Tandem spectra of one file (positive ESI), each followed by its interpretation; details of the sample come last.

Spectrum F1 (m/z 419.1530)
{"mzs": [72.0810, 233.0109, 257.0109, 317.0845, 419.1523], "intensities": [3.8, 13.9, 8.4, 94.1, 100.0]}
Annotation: Unknown. It comes off at 1.9 min.

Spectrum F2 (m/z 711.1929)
{"mzs": [73.0290, 123.0441, 127.0390, 135.0442, 139.0391, 140.0681, 151.0399, 163.0395, 166.8411, 187.0399, 247.0614, 259.0602, 271.0602, 275.0543, 283.0606, 287.0550, 289.0726, 291.0860, 301.0694, 303.0833, 409.0910, 447.6632, 463.0725], "intensities": [5.1, 49.5, 100.0, 23.6, 86.5, 5.3, 7.7, 31.8, 5.6, 5.5, 42.6, 12.0, 31.2, 11.1, 9.6, 21.9, 10.7, 30.2, 9.7, 6.6, 12.3, 5.8, 6.6], "annotation": ["C3H5O2+", "C7H7O2+", "C6H7O3+", "C8H7O2+", "C7H7O3+", "", "C8H7O3+", "C9H7O3+", "", "C11H7O3+", "", "C14H11O5+", "C15H11O5+", "C14H11O6+", "C16H11O5+", "C15H11O6+", "", "C15H15O6+", "", "", "C22H17O8+", "", "C17H19O15+"]}
Annotation: C35H35O16+; most likely C35H34O16 as [M+H]+. No structure assigned. It comes off at 1.9 min.
Chance of each structure for C35H34O16 [M+H]+: Oc1cc(O)c2c(c1)OC(c1ccc(O)c(O)c1)C(OC1OCC(O)C(O)C1O)C2c1c(O)cc(O)c2c1OC(c1ccc(O)c(O)c1)C(O)C2 (in silico) 16% | Oc1cc(O)c2c(c1)OC(c1ccc(O)c(O)c1)C(O)C2c1c(OC2OCC(O)C(O)C2O)cc(O)c2c1OC(c1ccc(O)c(O)c1)C(O)C2 6% | not listed 78%

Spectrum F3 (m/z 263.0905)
{"mzs": [55.0184, 81.0337, 87.0442, 95.0492, 103.0389, 175.0746, 188.0837, 203.0695, 204.0784, 205.0498, 205.0845, 219.0657, 220.0734, 232.0730, 233.0450, 235.0966, 245.1169, 248.0677, 263.0909], "intensities": [19.3, 83.6, 7.2, 3.5, 5.4, 5.1, 3.6, 5.7, 8.6, 8.1, 3.7, 5.7, 12.5, 4.4, 6.7, 10.6, 3.7, 7.4, 100.0], "annotation": ["C3H3O+", "C5H5O+", "C4H7O2+", "C6H7O+", "C4H7O3+", "C11H11O2+ (loss of C3H4O3)", "", "C12H11O3+ (loss of C2H4O2)", "C12H12O3+•", "C11H9O4+ (loss of C3H6O)", "", "C12H11O4+ (loss of C2H4O)", "C12H12O4+•", "", "C12H9O5+ (loss of C2H6)", "C13H15O4+ (loss of CO)", "", "", "C14H15O5+ (precursor)"]}
Annotation: The ion is C14H15O5+. It comes off at 2.0 min.
Chance of each structure for C14H14O5 [M+H]+: 5-[(3,4,5-trimethoxyphenyl)methylidene]furan-2-one, COc1cc(C=C2C=CC(=O)O2)cc(OC)c1OC 13% | not listed 87%

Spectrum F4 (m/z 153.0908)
{"mzs": [55.0184, 55.0547, 56.9653, 67.0546, 69.0339, 79.0544, 81.0701, 83.0493, 91.0543, 93.0699, 95.0127, 95.0492, 97.0648, 107.0491, 107.0856, 109.0649, 109.9587, 110.0363, 111.0444, 111.0805, 117.0699, 125.0598, 125.0961, 126.0633, 135.0442, 135.0805, 139.0390, 153.0910], "intensities": [4.8, 4.8, 6.1, 8.4, 8.1, 23.0, 14.5, 5.6, 7.9, 34.5, 6.7, 63.3, 5.6, 9.0, 41.3, 20.3, 9.7, 37.9, 18.7, 30.3, 5.4, 100.0, 10.9, 5.1, 10.6, 34.9, 19.0, 48.5], "annotation": ["C3H3O+ (loss of C6H10O)", "C4H7+ (loss of C5H6O2)", "", "C5H7+ (loss of C4H6O2)", "C4H5O+ (loss of C5H8O)", "C6H7+ (loss of C3H6O2)", "C6H9+ (loss of C3H4O2)", "C5H7O+ (loss of C4H6O)", "C7H7+ (loss of C2H6O2)", "C7H9+ (loss of C2H4O2)", "C5H3O2+ (loss of C4H10)", "C6H7O+ (loss of C3H6O)", "C6H9O+ (loss of C3H4O)", "C7H7O+ (loss of C2H6O)", "C8H11+ (loss of CH2O2)", "C7H9O+ (loss of C2H4O)", "", "C6H6O2+•", "C6H7O2+ (loss of C3H6)", "C7H11O+ (loss of C2H2O)", "C9H9+ (loss of 2 H2O)", "C7H9O2+ (loss of C2H4)", "", "", "", "", "", "C9H13O2+ (precursor)"]}
Annotation: The ion is C9H13O2+. It comes off at 1.9 min.

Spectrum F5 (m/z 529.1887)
{"mzs": [127.0366, 169.0469, 173.0425, 185.0422, 189.0528, 215.0533, 219.0630, 229.0683, 234.0864, 235.0939, 301.0885, 317.0841, 318.0868, 397.1473, 499.1796, 529.1891], "intensities": [1.6, 2.1, 1.3, 1.2, 1.3, 1.3, 2.1, 1.6, 16.3, 4.5, 1.0, 21.2, 1.1, 4.2, 1.2, 100.0], "annotation": ["C4H8NaO3+", "", "", "", "", "", "C10H12NaO4+", "", "C11H15NaO4+•", "C11H16NaO4+", "C11H18NaO8+", "C11H18NaO9+", "", "C17H26NaO9+", "", "C22H34NaO13+ (precursor)"]}
Annotation: Level 3: related to the [M+Na]+ ion of a known compound, COc1cc(OC2OC(COC3OCC(O)(CO)C3O)C(O)C(O)C2O)cc(OC)c1O, with +C3H6 (+42.0470 Da). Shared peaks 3, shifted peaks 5. That gives C22H34O13 ([M+Na]+). The formula is firmer than the structure. It comes off at 2.0 min.

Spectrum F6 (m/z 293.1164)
{"mzs": [95.0492, 209.0960, 211.0754, 223.0755, 229.1012, 233.0962, 235.0751, 245.0964, 247.1120, 249.0911, 250.0983, 251.1065, 252.1103, 257.0960, 260.0826, 265.1221, 275.1065, 276.1099, 293.1172], "intensities": [6.4, 4.3, 34.3, 8.7, 7.2, 12.1, 4.1, 4.5, 13.2, 9.2, 8.5, 49.1, 4.9, 28.0, 4.0, 12.2, 100.0, 10.4, 81.7], "annotation": ["C6H7O+", "C15H13O+ (loss of C4H4O2)", "C14H11O2+ (loss of C5H6O)", "C15H11O2+ (loss of C4H6O)", "C18H13+ (loss of CH2O2 + H2O)", "C17H13O+ (loss of C2H4O2)", "C16H11O2+ (loss of C3H6O)", "C18H13O+ (loss of CH4O2)", "C18H15O+ (loss of CH2O2)", "C17H13O2+ (loss of C2H4O)", "", "C17H15O2+ (loss of C2H2O)", "", "C19H13O+ (loss of 2 H2O)", "", "C18H17O2+ (loss of CO)", "C19H15O2+ (loss of H2O)", "", "C19H17O3+ (precursor)"]}
Annotation: The ion is C19H17O3+. It comes off at 2.3 min.
Chance of each structure for C19H16O3 [M+H]+: O=C1C=CC=Cc2ccc(O)c(c2)-c2cc(ccc2O)CC1 (in silico) 13% | O=C1C=CC=CCc2ccc(O)c(c2)-c2cc(ccc2O)C1 (in silico) 4% | not listed 83%

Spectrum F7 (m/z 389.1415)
{"mzs": [69.0337, 85.0286, 87.0442, 97.0284, 123.0443, 127.0401, 131.0703, 153.0543, 181.0863, 185.0804, 227.1253, 227.1762, 245.0990, 251.1796, 259.0640, 287.0757, 327.1415, 328.1443, 329.0874, 329.1209, 369.2599, 371.1319, 389.1408], "intensities": [0.7, 1.2, 4.4, 1.0, 0.7, 0.6, 1.0, 0.7, 0.9, 2.6, 1.9, 5.5, 4.0, 0.6, 0.6, 0.7, 13.3, 0.9, 1.1, 4.4, 0.6, 1.8, 100.0], "annotation": ["C4H5O+", "C4H5O2+", "C4H7O2+", "C5H5O2+", "C7H7O2+", "", "C6H11O3+", "C8H9O3+", "C10H13O3+", "C9H13O4+", "C10H20NaO4+", "", "C9H18NaO6+", "", "", "C12H15O8+", "C14H24NaO7+ (loss of CH2O3)", "", "", "C13H22NaO8+ (loss of C2H4O2)", "", "C15H24NaO9+ (loss of H2O)", "C15H26NaO10+ (precursor)"]}
Annotation: C15H26NaO10+; most likely C15H26O10 as [M+Na]+. No structure assigned. It comes off at 2.1 min.
Chance of each structure for C15H26O10 [M+Na]+: CC(C)OC1OC(COC(=O)CC(C)(O)CC(=O)O)C(O)C(O)C1O 10% | CC(C)OC1OC(CO)C(OC(=O)CC(C)(O)CC(=O)O)C(O)C1O 4% | not listed 86%

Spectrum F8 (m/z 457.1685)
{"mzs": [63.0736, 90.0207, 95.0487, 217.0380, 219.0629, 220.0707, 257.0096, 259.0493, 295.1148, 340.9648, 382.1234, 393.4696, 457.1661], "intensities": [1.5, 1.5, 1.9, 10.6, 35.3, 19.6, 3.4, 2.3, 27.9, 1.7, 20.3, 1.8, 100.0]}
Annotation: Unknown. It comes off at 1.9 min.

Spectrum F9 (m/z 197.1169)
{"mzs": [71.0495, 81.0701, 83.0494, 93.0699, 95.0492, 97.0648, 101.0597, 107.0856, 109.0649, 109.1013, 111.0805, 119.0854, 123.0807, 125.0598, 133.1012, 137.0599, 137.0962, 139.0755, 151.0391, 151.0753, 151.1118, 161.0960, 169.0648, 169.1010, 179.0705, 179.1067, 182.0575, 197.1168], "intensities": [31.3, 18.6, 15.8, 17.9, 18.5, 22.6, 18.9, 31.6, 52.2, 21.9, 36.3, 20.5, 17.4, 21.7, 32.7, 18.9, 96.5, 48.6, 59.0, 26.9, 93.6, 15.8, 22.1, 16.5, 32.1, 60.1, 43.8, 100.0], "annotation": ["C4H7O+", "C6H9+", "C5H7O+", "C7H9+", "C6H7O+", "C6H9O+", "C5H9O2+ (loss of C6H8O)", "C8H11+ (loss of C3H6O3)", "C7H9O+ (loss of C4H8O2)", "C8H13+ (loss of C3H4O3)", "C7H11O+ (loss of C4H6O2)", "C9H11+ (loss of C2H6O3)", "", "C7H9O2+ (loss of C4H8O)", "C10H13+ (loss of CH2O2 + H2O)", "C8H9O2+ (loss of C3H8O)", "C9H13O+ (loss of C2H4O2)", "C8H11O2+ (loss of C3H6O)", "", "C9H11O2+ (loss of C2H6O)", "C10H15O+ (loss of CH2O2)", "C11H13O+ (loss of 2 H2O)", "", "", "", "C11H15O2+ (loss of H2O)", "", "C11H17O3+ (precursor)"]}
Annotation: The ion is C11H17O3+. It comes off at 2.3 min.

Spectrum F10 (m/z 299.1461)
{"mzs": [104.1071, 165.0905, 183.1014, 184.0730, 225.1101, 241.1053, 251.1254, 269.1348, 281.1355, 299.1455], "intensities": [1.5, 0.9, 1.2, 1.1, 1.4, 1.8, 11.6, 1.5, 17.1, 100.0], "annotation": ["", "C10H13O2+", "C10H15O3+", "", "C10H18NaO4+ (loss of C3H6O2)", "C10H18NaO5+ (loss of C3H6O)", "C12H20NaO4+ (loss of CH4O2)", "", "C13H22NaO5+ (loss of H2O)", "C13H24NaO6+ (precursor)"]}
Annotation: C13H24NaO6+; most likely C13H24O6 as [M+Na]+. No structure assigned. It comes off at 1.8 min.

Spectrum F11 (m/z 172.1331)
{"mzs": [56.9652, 67.0546, 69.0702, 70.0655, 72.0447, 81.0699, 83.0494, 89.0709, 95.0857, 107.0492, 109.9587, 111.0442, 112.0474, 112.1121, 125.0596, 126.1278, 130.1227, 131.0856, 139.0390, 140.0428, 145.0651, 145.1016, 148.9771, 149.9401, 154.1225, 172.1333], "intensities": [9.9, 7.7, 8.1, 8.8, 12.1, 9.6, 8.4, 12.6, 13.2, 7.3, 9.7, 25.0, 10.6, 100.0, 7.7, 18.9, 10.3, 17.6, 17.2, 9.2, 4.6, 13.2, 8.8, 4.5, 16.5, 54.1], "annotation": ["", "C5H7+", "C5H9+", "C4H8N+", "C3H6NO+", "C6H9+ (loss of C3H9NO2)", "C5H7O+ (loss of C4H11NO)", "", "C7H11+ (loss of C2H7NO2)", "", "", "", "", "C7H14N+ (loss of C2H4O2)", "", "C8H16N+ (loss of CH2O2)", "C7H16NO+ (loss of C2H2O)", "", "", "", "", "", "", "", "C9H16NO+ (loss of H2O)", "C9H18NO2+ (precursor)"]}
Annotation: The ion is C9H18NO2+. It comes off at 1.8 min.

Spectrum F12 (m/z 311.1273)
{"mzs": [183.0804, 211.0754, 212.0787, 225.0912, 251.1067, 253.0859, 269.1171, 275.1066], "intensities": [4.0, 100.0, 6.4, 10.2, 6.3, 20.9, 4.0, 5.7], "annotation": ["C13H11O+", "C14H11O2+", "", "C15H13O2+ (loss of C4H6O2)", "C17H15O2+ (loss of C2H4O2)", "C16H13O3+ (loss of C3H6O)", "C17H17O3+ (loss of C2H2O)", "C19H15O2+ (loss of 2 H2O)"]}
Annotation: The ion is C19H19O4+. It comes off at 2.3 min.

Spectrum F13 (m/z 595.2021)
{"mzs": [107.0492, 123.0442, 167.0703, 181.0495, 183.0653, 193.0856, 221.0811, 233.0807, 249.0762, 403.1394, 404.1437, 415.1395], "intensities": [18.9, 6.3, 62.3, 100.0, 14.2, 4.2, 31.8, 24.5, 12.5, 35.3, 4.1, 16.1], "annotation": ["C7H7O+", "C7H7O2+", "C9H11O3+", "C9H9O4+", "C9H11O4+", "C11H13O3+", "C12H13O4+", "C13H13O4+", "C13H13O5+", "C21H23O8+", "", "C22H23O8+"]}
Annotation: The ion is C28H35O14+. Likely class: Lignan glycosides. It comes off at 2.3 min.

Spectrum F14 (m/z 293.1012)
{"mzs": [85.0285, 123.0441, 191.0702, 197.0809, 201.0552, 204.0783, 205.0862, 206.0574, 207.0647, 208.0730, 219.1012, 220.0724, 221.0809, 222.0885, 233.0811, 234.0882, 235.0969, 247.0963, 248.0678, 249.0759, 250.0829, 251.0909, 262.0833, 263.0914, 265.1063, 275.0909, 278.0778, 293.1011], "intensities": [16.4, 35.8, 23.8, 16.2, 11.7, 30.8, 21.5, 40.0, 20.1, 16.6, 13.3, 13.7, 100.0, 12.3, 55.7, 12.1, 19.0, 34.1, 11.6, 32.1, 19.2, 22.3, 38.4, 24.6, 15.2, 44.0, 14.8, 82.4], "annotation": ["C4H5O2+", "C7H7O2+", "C11H11O3+", "C10H13O4+ (loss of C5H4O2)", "C12H9O3+ (loss of C3H8O3)", "C12H12O3+•", "C12H13O3+ (loss of C3H4O3)", "C11H10O4+•", "C11H11O4+ (loss of C4H6O2)", "C11H12O4+•", "C13H15O3+ (loss of C2H2O3)", "C12H12O4+•", "C12H13O4+ (loss of C3H4O2)", "C12H14O4+•", "C13H13O4+ (loss of C2H4O2)", "C13H14O4+•", "C13H15O4+ (loss of C2H2O2)", "C14H15O4+ (loss of CH2O2)", "C13H12O5+•", "C13H13O5+ (loss of C2H4O)", "C13H14O5+•", "C13H15O5+ (loss of C2H2O)", "C14H14O5+•", "C14H15O5+ (loss of CH2O)", "C14H17O5+ (loss of CO)", "C15H15O5+ (loss of H2O)", "C14H14O6+•", "C15H17O6+ (precursor)"]}
Annotation: Ion formula probably C15H17O6+. This ion alone may not settle the call. It comes off at 2.2 min.

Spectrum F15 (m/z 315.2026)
{"mzs": [60.0561, 70.0654, 71.0495, 81.0702, 85.0287, 95.0494, 95.0856, 97.0648, 99.0440, 112.0869, 115.0870, 116.0705, 123.0442, 123.0807, 140.1071, 141.0910, 158.0925, 163.0393, 167.0698, 175.1192, 237.1603, 283.0967, 298.1762, 315.2032], "intensities": [7.8, 22.7, 2.9, 6.1, 5.4, 5.7, 9.7, 2.8, 12.0, 8.7, 4.9, 12.9, 5.5, 5.3, 4.9, 69.2, 24.7, 2.9, 4.9, 42.0, 5.9, 6.2, 5.5, 100.0], "annotation": ["", "C4H8N+", "C4H7O+", "C6H9+", "C4H5O2+", "C6H7O+", "C7H11+", "C6H9O+", "C5H7O2+", "C5H10N3+", "C5H11N2O+", "C5H10NO2+", "C7H7O2+", "", "C8H14NO+", "C8H13O2+", "C6H12N3O2+", "C9H7O3+", "C9H11O3+", "C6H15N4O2+", "C13H21N2O2+ (loss of CH6N2O2)", "", "C14H24N3O4+ (loss of NH3)", "C14H27N4O4+ (precursor)"]}
Annotation: C14H27N4O4+; most likely C14H26N4O4 as [M+H]+. No structure assigned. Likely class: Carboxylic acids and derivatives. It comes off at 2.3 min.
Chance of each structure for C14H26N4O4 [M+H]+: CCCCC(=O)CCC(=O)NC(CCCNC(=N)N)C(=O)O (in silico) 17% | not listed 83%

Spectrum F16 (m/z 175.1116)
{"mzs": [60.0448, 69.0338, 83.0491, 84.0445, 91.0542, 93.0699, 95.0491, 97.0284, 105.0699, 109.0647, 114.0551, 117.0700, 119.0855, 129.0698, 131.0855, 133.0650, 133.1011, 134.1046, 142.0777, 145.1011, 146.0728, 147.0804, 147.1168, 157.1012, 160.0884, 175.1117], "intensities": [2.4, 2.6, 2.4, 1.6, 6.0, 18.0, 20.2, 4.2, 11.3, 2.1, 1.8, 3.3, 9.0, 6.0, 8.1, 3.0, 36.2, 1.9, 9.0, 1.7, 2.3, 5.8, 6.9, 18.6, 5.0, 100.0], "annotation": ["", "C4H5O+", "C5H7O+ (loss of C7H8)", "", "C7H7+ (loss of C5H8O)", "C7H9+ (loss of C5H6O)", "C6H7O+ (loss of C6H8)", "", "C8H9+ (loss of C4H6O)", "C7H9O+ (loss of C5H6)", "", "C9H9+ (loss of C3H6O)", "C9H11+ (loss of C3H4O)", "C10H9+ (loss of C2H6O)", "C10H11+ (loss of C2H4O)", "C9H9O+ (loss of C3H6)", "C10H13+ (loss of C2H2O)", "", "C11H10+•", "C11H13+ (loss of CH2O)", "", "C10H11O+ (loss of C2H4)", "C11H15+ (loss of CO)", "C12H13+ (loss of H2O)", "C11H12O+•", "C12H15O+ (precursor)"]}
Annotation: The ion is C12H15O+. It comes off at 2.2 min.

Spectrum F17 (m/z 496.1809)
{"mzs": [69.0338, 81.0336, 85.0286, 97.0284, 104.1069, 106.0289, 109.0284, 124.0394, 127.0392, 167.0705, 184.0732, 250.0710, 268.0816], "intensities": [10.7, 16.1, 9.8, 5.7, 13.4, 64.1, 19.2, 100.0, 8.6, 78.1, 20.4, 26.6, 46.8], "annotation": ["C4H5O+", "C5H5O+", "C4H5O2+", "C5H5O2+", "C5H14NO+", "C6H4NO+", "C6H5O2+", "C6H6NO2+", "C6H7O3+", "C9H11O3+", "C9H12O4+•", "C12H12NO5+", "C12H14NO6+"]}
Annotation: The ion is C23H30NO11+. It comes off at 2.4 min.

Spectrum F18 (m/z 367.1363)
{"mzs": [185.0424, 205.0471, 325.2202, 367.1366], "intensities": [13.0, 13.1, 1.7, 100.0], "annotation": ["C6H10NaO5+", "C9H10NaO4+", "", "C16H24NaO8+ (precursor)"]}
Annotation: The ion is C16H24NaO8+. It comes off at 1.8 min.

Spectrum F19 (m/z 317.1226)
{"mzs": [61.0288, 69.0338, 81.0336, 87.0441, 97.0283, 115.0389, 153.0546, 166.0625, 167.0703, 170.0573, 178.0624, 181.0858, 182.0573, 185.0808, 192.0779, 194.0573, 195.0641, 197.0808, 209.0808, 219.1015, 220.0728, 221.0809, 223.0963, 227.0914, 235.0965, 251.0914, 263.0912, 281.1017], "intensities": [6.8, 8.6, 13.5, 7.2, 10.8, 6.7, 12.7, 6.8, 37.5, 15.2, 21.7, 13.0, 42.6, 29.9, 8.9, 95.1, 12.2, 100.0, 68.4, 7.4, 7.4, 12.4, 7.4, 16.2, 14.7, 17.0, 32.3, 17.3], "annotation": ["C2H5O2+", "C4H5O+", "C5H5O+", "C4H7O2+", "C5H5O2+", "C5H7O3+", "C8H9O3+", "", "C9H11O3+", "C8H10O4+•", "C10H10O3+•", "C10H13O3+", "C9H10O4+•", "C9H13O4+", "", "C10H10O4+•", "", "C10H13O4+", "C11H13O4+", "C13H15O3+ (loss of CH6O5)", "", "C12H13O4+ (loss of C2H8O4)", "C12H15O4+ (loss of C2H6O4)", "C11H15O5+ (loss of C3H6O3)", "C13H15O4+ (loss of CH6O4)", "C13H15O5+ (loss of CH6O3)", "C14H15O5+ (loss of 3 H2O)", "C14H17O6+ (loss of 2 H2O)"]}
Annotation: C14H21O8+; most likely C14H20O8 as [M+H]+. No structure assigned. It comes off at 2.2 min.

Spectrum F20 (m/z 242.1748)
{"mzs": [55.0548, 71.0495, 72.9374, 81.0700, 86.0601, 90.9479, 95.0491, 95.0856, 99.0442, 107.0856, 111.0805, 123.0803, 125.0962, 135.0804, 143.1067, 155.0712, 159.0805, 163.0748, 177.0911, 181.0860, 183.1021, 195.1016, 196.1334, 201.0215, 201.0403, 219.0324, 223.0950, 242.1759], "intensities": [4.4, 13.0, 11.6, 6.9, 6.8, 18.5, 5.9, 5.4, 15.0, 24.0, 5.0, 16.4, 48.7, 17.1, 100.0, 4.8, 5.2, 6.8, 7.0, 18.9, 5.9, 15.3, 66.7, 39.6, 5.7, 26.3, 18.4, 20.7], "annotation": ["C4H7+", "C4H7O+", "", "C6H9+", "C4H8NO+", "", "C6H7O+", "C7H11+", "C5H7O2+", "C8H11+", "C7H11O+", "", "", "", "C8H15O2+ (loss of C5H9NO)", "C8H11O3+ (loss of C5H13N)", "", "", "", "", "C10H15O3+ (loss of C3H9N)", "", "C11H18NO2+ (loss of C2H6O)", "", "", "", "", "C13H24NO3+ (precursor)"]}
Annotation: The ion is C13H24NO3+. It comes off at 1.8 min.

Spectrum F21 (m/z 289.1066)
{"mzs": [81.0701, 86.0602, 87.0443, 95.0492, 95.0855, 98.0601, 99.0442, 105.0700, 107.0858, 109.0651, 119.0850, 126.0551, 131.0855, 133.1016, 135.0438, 135.0805, 145.1014, 149.0963, 161.0964, 172.1339, 201.0912, 219.1022, 229.0861, 243.0634, 252.1595, 253.1625, 261.1125, 289.1062], "intensities": [21.4, 12.0, 22.0, 26.7, 23.1, 75.5, 30.1, 12.3, 20.3, 22.0, 15.7, 25.2, 18.7, 17.5, 19.3, 20.3, 17.9, 47.2, 29.1, 21.6, 19.6, 27.1, 19.4, 17.2, 58.8, 25.6, 100.0, 96.5], "annotation": ["C6H9+", "", "C4H7O2+", "C6H7O+", "C7H11+", "", "C5H7O2+", "C8H9+", "C8H11+", "C7H9O+", "C9H11+", "", "C10H11+", "C10H13+", "C8H7O2+", "", "C11H13+", "C10H13O+", "C11H13O+", "", "C13H13O2+ (loss of C3H4O3)", "C13H15O3+ (loss of C3H2O2)", "C14H13O3+ (loss of C2H4O2)", "", "", "", "C15H17O4+ (loss of CO)", "C16H17O5+ (precursor)"]}
Annotation: The ion is C16H17O5+. It comes off at 2.4 min.

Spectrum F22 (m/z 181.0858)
{"mzs": [55.0183, 71.0494, 79.0544, 83.0492, 83.0856, 91.0542, 93.0699, 95.0491, 97.0647, 99.0440, 107.0491, 107.0855, 109.0648, 111.0804, 117.0698, 121.0647, 121.1011, 123.0440, 123.0804, 135.0804, 136.0837, 139.0753, 145.0648, 153.0909, 163.0753, 163.1113, 164.0787, 181.0858], "intensities": [3.7, 9.0, 7.6, 8.8, 3.9, 5.7, 27.8, 48.0, 6.8, 52.6, 7.1, 18.4, 4.8, 17.9, 13.0, 22.8, 5.1, 6.1, 5.0, 85.5, 3.7, 9.8, 4.6, 19.6, 79.8, 3.7, 3.9, 100.0], "annotation": ["", "", "C6H7+", "C5H7O+ (loss of C5H6O2)", "", "", "C7H9+ (loss of C3H4O3)", "C6H7O+ (loss of C4H6O2)", "C6H9O+ (loss of C4H4O2)", "", "C7H7O+ (loss of C3H6O2)", "C8H11+ (loss of C2H2O3)", "", "C7H11O+ (loss of C3H2O2)", "", "C8H9O+ (loss of C2H4O2)", "", "C7H7O2+ (loss of C3H6O)", "", "", "", "C8H11O2+ (loss of C2H2O)", "", "C9H13O2+ (loss of CO)", "C10H11O2+ (loss of H2O)", "", "", "C10H13O3+ (precursor)"]}
Annotation: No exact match. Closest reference: 3,4-dihydroxyphenylglycol, OCC(O)c1ccc(O)c(O)c1 ([M+H-H2O]+ 153.0546), shifted by +28.0313 (+C2H4). (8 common, 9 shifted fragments) Ion formula C10H13O3+. The link is tentative. It comes off at 2.1 min.

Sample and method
MS platform: Q Exactive
Run type: blank
Method: C18 RP-UHPLC Q Exactive positive
Study: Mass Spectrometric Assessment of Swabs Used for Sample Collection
